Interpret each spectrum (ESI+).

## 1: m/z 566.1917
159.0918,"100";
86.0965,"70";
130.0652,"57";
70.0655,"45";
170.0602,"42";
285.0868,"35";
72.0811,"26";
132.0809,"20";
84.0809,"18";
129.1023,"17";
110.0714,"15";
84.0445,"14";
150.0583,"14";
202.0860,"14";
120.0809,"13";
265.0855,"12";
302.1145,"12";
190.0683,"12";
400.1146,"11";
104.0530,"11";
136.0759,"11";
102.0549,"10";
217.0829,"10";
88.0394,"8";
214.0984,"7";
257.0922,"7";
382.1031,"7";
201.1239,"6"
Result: Ion C24H32N5O9S+, likely [M+H]+ of C24H31N5O9S; structure open. Observed at 2.5 min.
Peak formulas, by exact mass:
- 70.0655: C4H8N+
- 72.0811: C4H10N+
- 84.0445: C4H6NO+
- 84.0809: C5H10N+
- 86.0965: C5H12N+
- 88.0394: C3H6NO2+
- 102.0549: C4H8NO2+
- 104.0530: C4H10NS+
- 110.0714: C5H8N3+
- 120.0809: C8H10N+
- 130.0652: C9H8N+
- 132.0809: C9H10N+
- 136.0759: C8H10NO+
- 150.0583: C5H12NO2S+
- 159.0918: C10H11N2+
- 190.0683: C11H12NS+
- 201.1239: C9H17N2O3+
- 202.0860: C12H12NO2+
- 214.0984: C12H12N3O+
- 217.0829: C8H13N2O5+
Ranked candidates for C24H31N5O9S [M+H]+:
- 0.22 CSCCC(NC(=O)C(CC(=O)O)NC(=O)C(CC(=O)O)NC(=O)C(N)Cc1c[nH]c2ccccc12)C(=O)O (in silico)
- 0.78 not listed

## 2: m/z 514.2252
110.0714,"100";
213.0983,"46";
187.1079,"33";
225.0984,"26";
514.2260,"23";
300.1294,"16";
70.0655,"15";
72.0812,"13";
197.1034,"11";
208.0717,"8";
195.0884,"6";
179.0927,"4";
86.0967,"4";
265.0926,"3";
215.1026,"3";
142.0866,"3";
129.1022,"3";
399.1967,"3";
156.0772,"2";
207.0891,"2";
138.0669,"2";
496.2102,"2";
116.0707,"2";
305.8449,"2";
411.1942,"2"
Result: Ion C20H32N7O9+, likely [M+H]+ of C20H31N7O9; structure open. Observed at 1.4 min.
Peak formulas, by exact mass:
- 70.0655: C4H8N+
- 72.0812: C4H10N+
- 110.0714: C5H8N3+
- 179.0927: C8H11N4O+
- 187.1079: C8H15N2O3+
- 195.0884: C8H11N4O2+
- 197.1034: C8H13N4O2+
- 208.0717: C9H10N3O3+
- 213.0983: C8H13N4O3+
- 225.0984: C9H13N4O3+
- 514.2260: precursor
Ranked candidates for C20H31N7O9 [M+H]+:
- 0.21 CC(C)C(NC(=O)C(N)CC(=O)O)C(=O)NC(CO)C(=O)NC(Cc1cnc[nH]1)C(=O)NCC(=O)O (in silico)
- 0.79 not listed

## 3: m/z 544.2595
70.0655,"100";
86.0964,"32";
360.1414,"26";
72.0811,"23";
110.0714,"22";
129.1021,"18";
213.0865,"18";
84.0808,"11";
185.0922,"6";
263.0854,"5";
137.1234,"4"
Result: Ion C23H38N5O10+, likely [M+H]+ of C23H37N5O10; structure open. Class: Polypeptides. Observed at 1.6 min.
Peak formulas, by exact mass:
- 70.0655: C4H8N+
- 72.0811: C4H10N+
- 84.0808: C5H10N+
- 86.0964: C5H12N+
- 110.0714: C5H8N3+
- 185.0922: C8H13N2O3+
- 213.0865: C9H13N2O4+
- 360.1414: C14H22N3O8+

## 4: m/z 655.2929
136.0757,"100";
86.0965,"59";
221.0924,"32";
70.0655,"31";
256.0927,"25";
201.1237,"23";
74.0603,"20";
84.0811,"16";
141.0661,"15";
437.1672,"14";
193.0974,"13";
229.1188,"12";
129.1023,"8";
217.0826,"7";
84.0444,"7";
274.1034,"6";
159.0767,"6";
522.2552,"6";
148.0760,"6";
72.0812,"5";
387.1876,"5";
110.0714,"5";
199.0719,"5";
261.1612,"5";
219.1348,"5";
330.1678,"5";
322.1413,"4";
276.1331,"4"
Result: Ion C28H43N6O12+, likely [M+H]+ of C28H42N6O12; structure open. Observed at 2.1 min.
Peak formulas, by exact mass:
- 70.0655: C4H8N+
- 72.0812: C4H10N+
- 74.0603: C3H8NO+
- 84.0444: C4H6NO+
- 84.0811: C5H10N+
- 86.0965: C5H12N+
- 110.0714: C5H8N3+
- 136.0757: C8H10NO+
- 141.0661: C6H9N2O2+
- 148.0760: C9H10NO+
- 159.0767: C6H11N2O3+
- 193.0974: C10H13N2O2+
- 201.1237: C9H17N2O3+
- 221.0924: C11H13N2O3+
- 256.0927: C10H14N3O5+
- 274.1034: C10H16N3O6+

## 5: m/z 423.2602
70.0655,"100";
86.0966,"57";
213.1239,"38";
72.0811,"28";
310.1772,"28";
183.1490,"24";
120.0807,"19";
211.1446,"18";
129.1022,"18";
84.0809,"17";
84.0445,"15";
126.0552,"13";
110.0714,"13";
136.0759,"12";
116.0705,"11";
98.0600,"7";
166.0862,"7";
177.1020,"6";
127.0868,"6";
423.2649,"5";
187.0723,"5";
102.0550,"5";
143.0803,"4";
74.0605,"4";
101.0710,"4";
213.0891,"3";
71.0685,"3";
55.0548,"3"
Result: Ion C21H35N4O5+, likely [M+H]+ of C21H34N4O5; structure open. Class: Polypeptides. Observed at 1.7 min.
Peak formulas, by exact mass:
- 70.0655: C4H8N+
- 72.0811: C4H10N+
- 84.0445: C4H6NO+
- 84.0809: C5H10N+
- 86.0966: C5H12N+
- 98.0600: C5H8NO+
- 102.0550: C4H8NO2+
- 110.0714: C5H8N3+
- 116.0705: C5H10NO2+
- 120.0807: C8H10N+
- 126.0552: C6H8NO2+
- 127.0868: C6H11N2O+
- 136.0759: C8H10NO+
- 166.0862: C9H12NO2+
- 177.1020: C10H13N2O+
- 183.1490: C10H19N2O+
- 187.0723: C7H11N2O4+
- 211.1446: C11H19N2O2+
- 213.1239: C10H17N2O3+
- 310.1772: C15H24N3O4+
- 423.2649: precursor
Ranked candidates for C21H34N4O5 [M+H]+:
- 0.12 CC(C)CC(N)C(=O)N1CCCC1C(=O)N1CCCC1C(=O)N1CCCC1C(=O)O (in silico)
- 0.09 CCC(C)C(N)C(=O)N1CCCC1C(=O)N1CCCC1C(=O)N1CCCC1C(=O)O (in silico)
- 0.79 not listed

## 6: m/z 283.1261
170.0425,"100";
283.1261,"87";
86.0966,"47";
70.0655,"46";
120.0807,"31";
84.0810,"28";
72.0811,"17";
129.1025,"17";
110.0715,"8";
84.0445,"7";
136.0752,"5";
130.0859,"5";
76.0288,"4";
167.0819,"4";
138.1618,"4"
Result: Ion C11H20N2NaO5+, likely [M+Na]+ of C11H20N2O5; structure open. Class: Carboxylic acids and derivatives. Observed at 1.9 min.
Peak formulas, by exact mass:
- 70.0655: C4H8N+
- 72.0811: C4H10N+
- 84.0445: C4H6NO+
- 84.0810: C5H10N+
- 86.0966: C5H12N+
- 120.0807: C8H10N+
- 130.0859: C6H12NO2+
- 136.0752: C8H10NO+
- 167.0819: C8H11N2O2+
- 170.0425: C5H9NNaO4+
- 283.1261: precursor
Ranked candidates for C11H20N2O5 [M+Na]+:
- 0.10 Isoleucylglutamate, CCC(C)C(N)C(=O)NC(CCC(=O)O)C(=O)O
- 0.05 Leu-Glu, CC(C)CC(N)C(=O)NC(CCC(=O)O)C(=O)O
- 0.85 not listed

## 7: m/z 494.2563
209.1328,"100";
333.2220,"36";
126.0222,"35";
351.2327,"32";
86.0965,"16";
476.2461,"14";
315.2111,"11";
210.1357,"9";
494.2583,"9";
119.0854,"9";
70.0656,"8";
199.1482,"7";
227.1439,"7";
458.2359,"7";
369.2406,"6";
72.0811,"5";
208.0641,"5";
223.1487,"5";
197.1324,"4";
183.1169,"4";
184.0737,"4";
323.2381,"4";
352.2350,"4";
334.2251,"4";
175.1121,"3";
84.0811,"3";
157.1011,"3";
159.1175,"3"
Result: Tentative composition C26H40NO6S+. Observed at 3.7 min.
Peak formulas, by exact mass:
- 70.0656: C4H8N+
- 72.0811: C4H10N+
- 86.0965: C5H12N+
- 119.0854: C9H11+
- 126.0222: C2H8NO3S+
- 197.1324: C15H17+
- 199.1482: C15H19+
- 208.0641: C7H14NO4S+
- 209.1328: C16H17+
- 223.1487: C17H19+
- 227.1439: C16H19O+
- 315.2111: C24H27+
- 333.2220: C24H29O+
- 351.2327: C24H31O2+
- 458.2359: C26H36NO4S+
- 476.2461: C26H38NO5S+
- 494.2583: precursor

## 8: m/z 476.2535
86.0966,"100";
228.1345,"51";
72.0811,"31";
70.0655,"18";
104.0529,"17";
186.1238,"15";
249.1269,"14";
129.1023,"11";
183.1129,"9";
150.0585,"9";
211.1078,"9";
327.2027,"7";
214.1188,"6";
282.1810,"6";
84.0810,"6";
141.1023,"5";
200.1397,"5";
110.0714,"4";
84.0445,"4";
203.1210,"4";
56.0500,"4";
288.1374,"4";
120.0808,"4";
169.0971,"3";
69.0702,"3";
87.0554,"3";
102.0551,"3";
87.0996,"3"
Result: Ion C20H38N5O6S+, likely [M+H]+ of C20H37N5O6S; structure open. Observed at 2.6 min.
Peak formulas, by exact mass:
- 70.0655: C4H8N+
- 72.0811: C4H10N+
- 84.0445: C4H6NO+
- 84.0810: C5H10N+
- 86.0966: C5H12N+
- 104.0529: C4H10NS+
- 110.0714: C5H8N3+
- 141.1023: C7H13N2O+
- 150.0585: C5H12NO2S+
- 183.1129: C9H15N2O2+
- 186.1238: C8H16N3O2+
- 200.1397: C9H18N3O2+
- 211.1078: C10H15N2O3+
- 214.1188: C9H16N3O3+
- 228.1345: C10H18N3O3+
- 282.1810: C14H24N3O3+
- 327.2027: C15H27N4O4+
Ranked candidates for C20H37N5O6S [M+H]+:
- 0.14 CCC(C)C(N)C(=O)NC(CC(N)=O)C(=O)NC(C(=O)NC(CCSC)C(=O)O)C(C)C (in silico)
- 0.86 not listed

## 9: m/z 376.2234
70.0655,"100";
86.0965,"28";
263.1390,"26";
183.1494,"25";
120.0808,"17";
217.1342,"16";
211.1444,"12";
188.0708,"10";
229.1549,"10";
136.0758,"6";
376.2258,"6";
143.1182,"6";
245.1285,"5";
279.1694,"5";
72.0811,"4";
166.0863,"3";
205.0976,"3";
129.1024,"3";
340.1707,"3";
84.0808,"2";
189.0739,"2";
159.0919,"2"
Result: Ion C20H30N3O4+, likely [M+H]+ of C20H29N3O4; structure open. Observed at 3.0 min.
Peak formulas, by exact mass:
- 70.0655: C4H8N+
- 72.0811: C4H10N+
- 86.0965: C5H12N+
- 120.0808: C8H10N+
- 136.0758: C8H10NO+
- 143.1182: C7H15N2O+
- 183.1494: C10H19N2O+
- 188.0708: C11H10NO2+
- 211.1444: C11H19N2O2+
- 217.1342: C13H17N2O+
- 229.1549: C11H21N2O3+
- 245.1285: C14H17N2O2+
- 263.1390: C14H19N2O3+
- 279.1694: C15H23N2O3+
- 376.2258: precursor

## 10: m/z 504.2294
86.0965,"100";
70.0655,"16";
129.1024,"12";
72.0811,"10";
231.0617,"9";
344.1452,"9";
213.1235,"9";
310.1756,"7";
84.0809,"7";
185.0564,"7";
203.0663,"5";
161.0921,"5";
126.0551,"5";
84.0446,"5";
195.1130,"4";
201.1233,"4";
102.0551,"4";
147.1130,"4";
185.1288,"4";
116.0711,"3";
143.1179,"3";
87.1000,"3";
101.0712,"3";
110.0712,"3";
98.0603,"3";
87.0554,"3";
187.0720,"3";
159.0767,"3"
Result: Ion C20H34N5O10+, likely [M+H]+ of C20H33N5O10; structure open. Observed at 0.7 min.
Peak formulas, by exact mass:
- 70.0655: C4H8N+
- 72.0811: C4H10N+
- 84.0446: C4H6NO+
- 84.0809: C5H10N+
- 86.0965: C5H12N+
- 102.0551: C4H8NO2+
- 126.0551: C6H8NO2+
- 161.0921: C6H13N2O3+
- 185.0564: C7H9N2O4+
- 195.1130: C10H15N2O2+
- 201.1233: C9H17N2O3+
- 203.0663: C7H11N2O5+
- 213.1235: C10H17N2O3+
- 231.0617: C8H11N2O6+
- 310.1756: C15H24N3O4+
- 344.1452: C14H22N3O7+

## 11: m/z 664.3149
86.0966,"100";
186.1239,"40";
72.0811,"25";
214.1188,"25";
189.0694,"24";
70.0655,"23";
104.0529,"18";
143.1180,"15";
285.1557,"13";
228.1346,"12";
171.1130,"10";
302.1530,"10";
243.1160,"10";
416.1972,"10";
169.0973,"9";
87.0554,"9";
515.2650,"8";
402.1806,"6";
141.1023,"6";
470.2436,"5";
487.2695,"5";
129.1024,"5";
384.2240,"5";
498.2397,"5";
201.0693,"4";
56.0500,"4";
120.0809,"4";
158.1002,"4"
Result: Ion C27H50N7O8S2+, likely [M+H]+ of C27H49N7O8S2; structure open. Observed at 3.1 min.
Peak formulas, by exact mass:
- 56.0500: C3H6N+
- 70.0655: C4H8N+
- 72.0811: C4H10N+
- 86.0966: C5H12N+
- 87.0554: C3H7N2O+
- 104.0529: C4H10NS+
- 120.0809: C8H10N+
- 141.1023: C7H13N2O+
- 143.1180: C7H15N2O+
- 158.1002: C8H16NS+
- 169.0973: C8H13N2O2+
- 171.1130: C8H15N2O2+
- 186.1239: C8H16N3O2+
- 214.1188: C9H16N3O3+
- 228.1346: C10H18N3O3+
- 402.1806: C16H28N5O5S+
- 416.1972: C17H30N5O5S+
- 470.2436: C21H36N5O5S+
- 515.2650: C22H39N6O6S+
Ranked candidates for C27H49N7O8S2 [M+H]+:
- 0.12 CCC(C)C(NC(=O)CNC(=O)C(N)CCSC)C(=O)NC(CC(N)=O)C(=O)NC(C(=O)NC(CCSC)C(=O)O)C(C)C (in silico)
- 0.88 not listed

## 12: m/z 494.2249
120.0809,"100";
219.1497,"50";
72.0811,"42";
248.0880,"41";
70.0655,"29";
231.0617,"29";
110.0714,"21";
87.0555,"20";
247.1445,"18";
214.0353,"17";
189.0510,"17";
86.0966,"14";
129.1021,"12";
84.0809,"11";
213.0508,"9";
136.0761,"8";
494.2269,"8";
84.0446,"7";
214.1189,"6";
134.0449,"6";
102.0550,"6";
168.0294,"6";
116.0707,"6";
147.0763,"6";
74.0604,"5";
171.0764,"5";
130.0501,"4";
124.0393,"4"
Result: Composition C22H32N5O8+; not identified further. Observed at 0.6 min.
Peak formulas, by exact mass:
- 70.0655: C4H8N+
- 72.0811: C4H10N+
- 74.0604: C3H8NO+
- 84.0446: C4H6NO+
- 84.0809: C5H10N+
- 86.0966: C5H12N+
- 87.0555: C3H7N2O+
- 102.0550: C4H8NO2+
- 110.0714: C5H8N3+
- 116.0707: C5H10NO2+
- 120.0809: C8H10N+
- 124.0393: C6H6NO2+
- 130.0501: C5H8NO3+
- 134.0449: C4H8NO4+
- 136.0761: C8H10NO+
- 147.0763: C5H11N2O3+
- 168.0294: C7H6NO4+
- 171.0764: C7H11N2O3+
- 189.0510: C6H9N2O5+
- 213.0508: C8H9N2O5+
- 214.1189: C9H16N3O3+
- 219.1497: C13H19N2O+
- 231.0617: C8H11N2O6+
- 247.1445: C14H19N2O2+
- 248.0880: C8H14N3O6+
- 494.2269: precursor

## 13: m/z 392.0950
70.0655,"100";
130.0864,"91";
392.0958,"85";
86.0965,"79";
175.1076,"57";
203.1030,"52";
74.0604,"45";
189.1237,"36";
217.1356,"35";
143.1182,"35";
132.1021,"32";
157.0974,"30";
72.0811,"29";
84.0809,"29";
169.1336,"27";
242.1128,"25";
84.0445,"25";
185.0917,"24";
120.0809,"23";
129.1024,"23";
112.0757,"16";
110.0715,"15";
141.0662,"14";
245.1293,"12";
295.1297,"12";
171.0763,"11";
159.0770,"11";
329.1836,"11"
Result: Ion C16H19NNaO9+, likely [M+Na]+ of C16H19NO9; structure open. Another ion of the same compound would help confirm this. Observed at 1.0 min.
Peak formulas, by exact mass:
- 70.0655: C4H8N+
- 72.0811: C4H10N+
- 74.0604: C3H8NO+
- 84.0445: C4H6NO+
- 84.0809: C5H10N+
- 86.0965: C5H12N+
- 112.0757: C6H10NO+
- 120.0809: C8H10N+
- 130.0864: C6H12NO2+
- 132.1021: C6H14NO2+
- 392.0958: precursor

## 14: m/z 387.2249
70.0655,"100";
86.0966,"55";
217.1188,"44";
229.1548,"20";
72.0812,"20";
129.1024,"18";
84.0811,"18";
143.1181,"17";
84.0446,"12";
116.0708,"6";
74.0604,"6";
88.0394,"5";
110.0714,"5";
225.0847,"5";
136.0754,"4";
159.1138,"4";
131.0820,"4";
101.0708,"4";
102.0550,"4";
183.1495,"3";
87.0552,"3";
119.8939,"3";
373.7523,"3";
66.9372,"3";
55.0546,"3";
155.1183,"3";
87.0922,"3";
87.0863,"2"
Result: Ion C17H31N4O6+, likely [M+H]+ of C17H30N4O6; structure open. Observed at 1.6 min.
Peak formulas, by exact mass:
- 70.0655: C4H8N+
- 72.0812: C4H10N+
- 74.0604: C3H8NO+
- 84.0446: C4H6NO+
- 84.0811: C5H10N+
- 86.0966: C5H12N+
- 88.0394: C3H6NO2+
- 110.0714: C5H8N3+
- 116.0708: C5H10NO2+
- 136.0754: C8H10NO+
- 143.1181: C7H15N2O+
- 159.1138: C7H15N2O2+
- 217.1188: C9H17N2O4+
- 229.1548: C11H21N2O3+
Ranked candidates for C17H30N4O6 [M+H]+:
- 0.07 CCC(C)C(NC(=O)CN)C(=O)N1CCCC1C(=O)NC(C(=O)O)C(C)O (in silico)
- 0.03 CC(C)CC(NC(=O)CN)C(=O)N1CCCC1C(=O)NC(C(=O)O)C(C)O (in silico)
- 0.90 not listed

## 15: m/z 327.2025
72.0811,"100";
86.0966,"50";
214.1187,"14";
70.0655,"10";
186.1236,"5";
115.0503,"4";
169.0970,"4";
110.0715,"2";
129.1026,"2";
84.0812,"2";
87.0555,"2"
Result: Composition C15H27N4O4+; not identified further. Observed at 3.0 min.
Peak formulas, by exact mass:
- 70.0655: C4H8N+
- 72.0811: C4H10N+
- 86.0966: C5H12N+
- 115.0503: C4H7N2O2+
- 169.0970: C8H13N2O2+
- 186.1236: C8H16N3O2+
- 214.1187: C9H16N3O3+

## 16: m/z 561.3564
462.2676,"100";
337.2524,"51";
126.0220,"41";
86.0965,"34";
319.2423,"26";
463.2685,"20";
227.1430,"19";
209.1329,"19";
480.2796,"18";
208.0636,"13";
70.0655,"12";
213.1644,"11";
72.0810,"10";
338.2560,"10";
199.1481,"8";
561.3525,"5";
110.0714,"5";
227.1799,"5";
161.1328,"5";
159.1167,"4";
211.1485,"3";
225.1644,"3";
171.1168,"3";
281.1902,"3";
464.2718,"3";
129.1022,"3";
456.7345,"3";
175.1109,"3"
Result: Ion C28H53N2O7S+, likely [M+NH4]+ of C28H49NO7S; structure open. Class: Steroids and steroid derivatives. Observed at 4.2 min.
Peak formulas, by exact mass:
- 70.0655: C4H8N+
- 72.0810: C4H10N+
- 86.0965: C5H12N+
- 126.0220: C2H8NO3S+
- 161.1328: C12H17+
- 199.1481: C15H19+
- 208.0636: C7H14NO4S+
- 213.1644: C16H21+
- 227.1430: C16H19O+
- 227.1799: C17H23+
- 319.2423: C16H35N2O2S+
- 337.2524: C16H37N2O3S+
- 462.2676: C26H40NO4S+
- 480.2796: C26H42NO5S+
- 561.3525: precursor

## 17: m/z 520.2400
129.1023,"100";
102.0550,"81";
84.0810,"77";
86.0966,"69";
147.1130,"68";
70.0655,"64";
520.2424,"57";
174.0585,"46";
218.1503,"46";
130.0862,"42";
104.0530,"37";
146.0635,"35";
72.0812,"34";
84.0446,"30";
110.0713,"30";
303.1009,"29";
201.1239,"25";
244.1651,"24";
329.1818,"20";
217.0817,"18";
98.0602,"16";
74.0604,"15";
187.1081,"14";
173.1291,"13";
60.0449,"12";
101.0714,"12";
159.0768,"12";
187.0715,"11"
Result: Ion C21H38N5O8S+, likely [M+H]+ of C21H37N5O8S; structure open. Class: Polypeptides. Observed at 0.6 min.
Peak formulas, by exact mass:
- 60.0449: C2H6NO+
- 70.0655: C4H8N+
- 72.0812: C4H10N+
- 74.0604: C3H8NO+
- 84.0446: C4H6NO+
- 84.0810: C5H10N+
- 86.0966: C5H12N+
- 98.0602: C5H8NO+
- 101.0714: C4H9N2O+
- 102.0550: C4H8NO2+
- 104.0530: C4H10NS+
- 110.0713: C5H8N3+
- 130.0862: C6H12NO2+
- 146.0635: C6H12NOS+
- 147.1130: C6H15N2O2+
- 159.0768: C6H11N2O3+
- 173.1291: C8H17N2O2+
- 174.0585: C7H12NO2S+
- 187.0715: C7H11N2O4+
- 187.1081: C8H15N2O3+
- 201.1239: C9H17N2O3+
- 217.0817: C8H13N2O5+
- 218.1503: C9H20N3O3+
- 244.1651: C11H22N3O3+
- 303.1009: C12H19N2O5S+
- 329.1818: C14H25N4O5+
- 520.2424: precursor
Ranked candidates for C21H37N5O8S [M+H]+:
- 0.22 CSCCC(NC(C)=O)C(=O)NC(CCC(=O)O)C(=O)NC(C)C(=O)NC(CCCCN)C(=O)O (in silico)
- 0.78 not listed

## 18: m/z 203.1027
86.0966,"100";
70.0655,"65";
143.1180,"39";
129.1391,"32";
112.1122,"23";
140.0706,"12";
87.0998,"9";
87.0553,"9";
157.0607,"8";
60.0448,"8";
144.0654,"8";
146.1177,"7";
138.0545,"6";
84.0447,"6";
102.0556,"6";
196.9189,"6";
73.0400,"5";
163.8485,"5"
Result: Composition C8H15N2O4+; not identified further. Observed at 1.6 min.
Peak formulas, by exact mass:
- 60.0448: C2H6NO+
- 70.0655: C4H8N+
- 73.0400: C2H5N2O+
- 84.0447: C4H6NO+
- 86.0966: C5H12N+
- 87.0553: C3H7N2O+
- 102.0556: C4H8NO2+
- 112.1122: C7H14N+
- 138.0545: C7H8NO2+
- 140.0706: C7H10NO2+
- 144.0654: C6H10NO3+
- 157.0607: C6H9N2O3+

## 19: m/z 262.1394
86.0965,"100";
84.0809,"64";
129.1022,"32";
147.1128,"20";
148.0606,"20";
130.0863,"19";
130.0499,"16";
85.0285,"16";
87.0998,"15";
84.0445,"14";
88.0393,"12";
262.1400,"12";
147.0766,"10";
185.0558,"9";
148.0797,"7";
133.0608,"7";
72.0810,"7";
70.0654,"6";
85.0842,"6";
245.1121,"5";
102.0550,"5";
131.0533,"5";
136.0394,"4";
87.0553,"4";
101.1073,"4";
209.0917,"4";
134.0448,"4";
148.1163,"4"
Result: Composition C10H20N3O5+; not identified further. Observed at 0.3 min.
Peak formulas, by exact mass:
- 70.0654: C4H8N+
- 72.0810: C4H10N+
- 84.0445: C4H6NO+
- 84.0809: C5H10N+
- 85.0285: C4H5O2+
- 86.0965: C5H12N+
- 87.0553: C3H7N2O+
- 88.0393: C3H6NO2+
- 102.0550: C4H8NO2+
- 130.0499: C5H8NO3+
- 130.0863: C6H12NO2+
- 133.0608: C4H9N2O3+
- 136.0394: C7H6NO2+
- 147.0766: C5H11N2O3+
- 147.1128: C6H15N2O2+
- 148.0606: C5H10NO4+
- 185.0558: C7H9N2O4+
- 262.1400: precursor

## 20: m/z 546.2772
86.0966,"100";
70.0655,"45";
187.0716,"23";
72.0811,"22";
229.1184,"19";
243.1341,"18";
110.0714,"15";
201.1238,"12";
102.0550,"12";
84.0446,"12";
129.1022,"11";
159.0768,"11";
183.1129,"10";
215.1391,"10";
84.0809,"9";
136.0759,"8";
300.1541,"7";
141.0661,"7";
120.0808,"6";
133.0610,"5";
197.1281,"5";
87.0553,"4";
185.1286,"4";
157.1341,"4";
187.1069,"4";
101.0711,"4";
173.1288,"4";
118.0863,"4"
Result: Ion C23H40N5O10+, likely [M+H]+ of C23H39N5O10; structure open. Observed at 2.6 min.
Peak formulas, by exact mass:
- 70.0655: C4H8N+
- 72.0811: C4H10N+
- 84.0446: C4H6NO+
- 84.0809: C5H10N+
- 86.0966: C5H12N+
- 87.0553: C3H7N2O+
- 102.0550: C4H8NO2+
- 110.0714: C5H8N3+
- 120.0808: C8H10N+
- 133.0610: C4H9N2O3+
- 136.0759: C8H10NO+
- 141.0661: C6H9N2O2+
- 159.0768: C6H11N2O3+
- 183.1129: C9H15N2O2+
- 185.1286: C9H17N2O2+
- 187.0716: C7H11N2O4+
- 197.1281: C10H17N2O2+
- 201.1238: C9H17N2O3+
- 215.1391: C10H19N2O3+
- 229.1184: C10H17N2O4+
- 243.1341: C11H19N2O4+

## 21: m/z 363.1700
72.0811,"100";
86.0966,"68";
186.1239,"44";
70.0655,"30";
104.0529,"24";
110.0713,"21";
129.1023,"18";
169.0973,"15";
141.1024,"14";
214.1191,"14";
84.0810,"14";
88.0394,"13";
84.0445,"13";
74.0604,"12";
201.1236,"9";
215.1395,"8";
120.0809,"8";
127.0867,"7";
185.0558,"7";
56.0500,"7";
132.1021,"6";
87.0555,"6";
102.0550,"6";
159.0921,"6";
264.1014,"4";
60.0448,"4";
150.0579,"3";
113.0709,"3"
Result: Ion C14H27N4O5S+, likely [M+H]+ of C14H26N4O5S; structure open. Observed at 0.7 min.
Peak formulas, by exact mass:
- 56.0500: C3H6N+
- 70.0655: C4H8N+
- 72.0811: C4H10N+
- 74.0604: C3H8NO+
- 84.0445: C4H6NO+
- 84.0810: C5H10N+
- 86.0966: C5H12N+
- 87.0555: C3H7N2O+
- 88.0394: C3H6NO2+
- 102.0550: C4H8NO2+
- 104.0529: C4H10NS+
- 110.0713: C5H8N3+
- 120.0809: C8H10N+
- 127.0867: C6H11N2O+
- 132.1021: C6H14NO2+
- 141.1024: C7H13N2O+
- 159.0921: C10H11N2+
- 169.0973: C8H13N2O2+
- 185.0558: C7H9N2O4+
- 186.1239: C8H16N3O2+
- 201.1236: C9H17N2O3+
- 214.1191: C9H16N3O3+
- 215.1395: C10H19N2O3+

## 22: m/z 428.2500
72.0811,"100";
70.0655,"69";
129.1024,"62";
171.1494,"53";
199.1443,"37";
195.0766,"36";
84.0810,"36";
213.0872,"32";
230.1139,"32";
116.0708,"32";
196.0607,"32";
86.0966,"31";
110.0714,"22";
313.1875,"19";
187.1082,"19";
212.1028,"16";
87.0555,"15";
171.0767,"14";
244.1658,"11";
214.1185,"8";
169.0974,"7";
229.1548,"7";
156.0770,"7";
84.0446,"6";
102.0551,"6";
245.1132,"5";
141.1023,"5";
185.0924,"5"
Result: Ion C19H34N5O6+, likely [M+H]+ of C19H33N5O6; structure open. Observed at 0.5 min.
Peak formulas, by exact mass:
- 70.0655: C4H8N+
- 72.0811: C4H10N+
- 84.0446: C4H6NO+
- 84.0810: C5H10N+
- 86.0966: C5H12N+
- 87.0555: C3H7N2O+
- 102.0551: C4H8NO2+
- 110.0714: C5H8N3+
- 116.0708: C5H10NO2+
- 141.1023: C7H13N2O+
- 156.0770: C6H10N3O2+
- 169.0974: C8H13N2O2+
- 171.0767: C7H11N2O3+
- 171.1494: C9H19N2O+
- 185.0924: C8H13N2O3+
- 187.1082: C8H15N2O3+
- 195.0766: C9H11N2O3+
- 196.0607: C9H10NO4+
- 199.1443: C10H19N2O2+
- 212.1028: C9H14N3O3+
- 213.0872: C9H13N2O4+
- 214.1185: C9H16N3O3+
- 229.1548: C11H21N2O3+
- 230.1139: C9H16N3O4+
- 244.1658: C11H22N3O3+
- 245.1132: C10H17N2O5+
- 313.1875: C14H25N4O4+
Ranked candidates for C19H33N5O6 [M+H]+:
- 0.20 CC(C)C(N)C(=O)NC(C(=O)NC(CC(N)=O)C(=O)N1CCCC1C(=O)O)C(C)C (in silico)
- 0.80 not listed

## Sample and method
Organism: Mus musculus
Instrument: Q Exactive
Sample: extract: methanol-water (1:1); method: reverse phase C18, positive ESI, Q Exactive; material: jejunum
Data set: ABX 3D Mouse Plates 1-16
Keywords: 3DMouse
Repository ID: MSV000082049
